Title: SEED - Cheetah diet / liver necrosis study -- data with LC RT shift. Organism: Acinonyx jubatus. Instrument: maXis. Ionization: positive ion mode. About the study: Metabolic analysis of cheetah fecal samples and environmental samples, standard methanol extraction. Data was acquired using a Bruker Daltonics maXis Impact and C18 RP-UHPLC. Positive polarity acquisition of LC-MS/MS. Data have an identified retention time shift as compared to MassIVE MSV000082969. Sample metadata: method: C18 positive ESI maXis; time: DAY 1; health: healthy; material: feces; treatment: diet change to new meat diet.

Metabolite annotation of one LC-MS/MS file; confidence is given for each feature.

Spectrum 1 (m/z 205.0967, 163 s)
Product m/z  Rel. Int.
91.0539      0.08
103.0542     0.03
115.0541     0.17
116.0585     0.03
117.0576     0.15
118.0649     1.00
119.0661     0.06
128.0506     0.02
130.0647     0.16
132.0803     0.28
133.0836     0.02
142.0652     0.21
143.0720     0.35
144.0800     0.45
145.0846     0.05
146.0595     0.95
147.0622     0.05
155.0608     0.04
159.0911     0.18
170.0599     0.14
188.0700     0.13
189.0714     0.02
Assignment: [M+H]+ of Tryptophan (C11H12N2O2); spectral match. NC(Cc1c[nH]c2ccccc12)C(=O)O. Compound class: Organoheterocyclic compounds / Indoles and derivatives.
Annotated peaks: 188.0700: C11H10NO2+ loss of NH3; 170.0599: C11H8NO+ loss of H2O + NH3; 159.0911: C10H11N2+ tryptophan immonium; 146.0595: C9H8NO+ loss of C2H5NO; 144.0800: C10H10N+ loss of CH3NO2; 143.0720: C10H9N+•; 142.0652: C10H8N+ loss of CH5NO2; 132.0803: C9H10N+ (*Cc1c[nH]c2ccccc12); 130.0647: C9H8N+ indolylmethyl (quinolinium); 118.0649: C8H8N+ (*c1c[nH]c2ccccc12); 117.0576: C8H7N+•; 115.0541: C9H7+ loss of C2H6N2O2; 91.0539: C7H7+

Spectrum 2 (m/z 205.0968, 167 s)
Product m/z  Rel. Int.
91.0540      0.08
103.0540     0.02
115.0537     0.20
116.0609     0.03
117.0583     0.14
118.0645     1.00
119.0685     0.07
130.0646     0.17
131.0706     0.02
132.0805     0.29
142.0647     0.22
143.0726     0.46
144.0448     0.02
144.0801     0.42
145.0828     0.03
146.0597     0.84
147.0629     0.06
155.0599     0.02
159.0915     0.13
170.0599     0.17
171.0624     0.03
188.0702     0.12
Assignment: [M+H]+, C11H12N2O2, NC(Cc1c[nH]c2ccccc12)C(=O)O, Tryptophan [level 2].
Annotated peaks: 188.0702: C11H10NO2+ loss of NH3; 170.0599: C11H8NO+ loss of H2O + NH3; 159.0915: C10H11N2+ tryptophan immonium; 146.0597: C9H8NO+ loss of C2H5NO; 144.0801: C10H10N+ loss of CH3NO2; 143.0726: C10H9N+•; 142.0647: C10H8N+ loss of CH5NO2; 132.0805: C9H10N+ (*Cc1c[nH]c2ccccc12); 130.0646: C9H8N+ indolylmethyl (quinolinium); 118.0645: C8H8N+ (*c1c[nH]c2ccccc12); 115.0537: C9H7+ loss of C2H6N2O2; 91.0540: C7H7+

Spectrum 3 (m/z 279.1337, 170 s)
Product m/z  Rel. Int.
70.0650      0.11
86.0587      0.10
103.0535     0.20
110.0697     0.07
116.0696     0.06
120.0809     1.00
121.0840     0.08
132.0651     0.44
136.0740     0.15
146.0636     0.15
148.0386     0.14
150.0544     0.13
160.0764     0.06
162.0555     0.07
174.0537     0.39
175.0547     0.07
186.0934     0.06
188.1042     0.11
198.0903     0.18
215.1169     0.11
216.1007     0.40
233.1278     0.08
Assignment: C14H19N2O4+; most likely C14H18N2O4 as [M+H]+. No structure assigned.
Ranked candidates for C14H18N2O4 [M+H]+: NC(Cc1ccccc1)C(=O)N1CC(O)CC1C(=O)O 0.10; not listed 0.90
Annotated peaks: 233.1278: C13H17N2O2+ loss of CH2O2; 216.1007: C13H14NO2+ loss of CH5NO2; 215.1169: C13H15N2O+ loss of CH2O2 + H2O; 198.0903: C13H12NO+ loss of CH7NO3; 174.0537: C10H8NO2+; 162.0555: C9H8NO2+; 150.0544: C8H8NO2+; 148.0386: C8H6NO2+; 132.0651: C5H10NO3+; 120.0809: C8H10N+; 116.0696: C5H10NO2+; 103.0535: C8H7+; 70.0650: C4H8N+

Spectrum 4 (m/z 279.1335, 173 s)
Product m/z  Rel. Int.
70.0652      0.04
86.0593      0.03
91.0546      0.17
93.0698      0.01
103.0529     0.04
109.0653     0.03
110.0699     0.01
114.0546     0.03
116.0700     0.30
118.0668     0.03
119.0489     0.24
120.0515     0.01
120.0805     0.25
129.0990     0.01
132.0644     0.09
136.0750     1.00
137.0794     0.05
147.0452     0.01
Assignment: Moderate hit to tyrosyl-proline, NC(Cc1ccc(O)cc1)C(=O)N1CCCC1C(=O)O; C14H18N2O4 as [M+H]+. The formula is firmer than the structure. Class: Carboxylic acids and derivatives.
Annotated peaks: 136.0750: C8H10NO+; 119.0489: C8H7O+; 116.0700: C5H10NO2+; 114.0546: C5H8NO2+; 91.0546: C7H7+; 70.0652: C4H8N+

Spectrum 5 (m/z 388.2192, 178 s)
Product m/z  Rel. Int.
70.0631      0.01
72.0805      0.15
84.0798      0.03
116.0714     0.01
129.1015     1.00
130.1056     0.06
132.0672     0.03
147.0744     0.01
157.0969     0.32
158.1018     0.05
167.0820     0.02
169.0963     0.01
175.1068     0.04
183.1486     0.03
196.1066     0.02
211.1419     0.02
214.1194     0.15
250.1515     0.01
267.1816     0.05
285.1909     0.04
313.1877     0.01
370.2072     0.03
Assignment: C16H30N5O6+; most likely C16H29N5O6 as [M+H]+. No structure assigned. Class: Polypeptides.
Annotated peaks: 285.1909: C13H25N4O3+; 267.1816: C13H23N4O2+; 175.1068: C7H15N2O3+; 157.0969: C7H13N2O2+; 129.1015: C6H13N2O+; 72.0805: C4H10N+
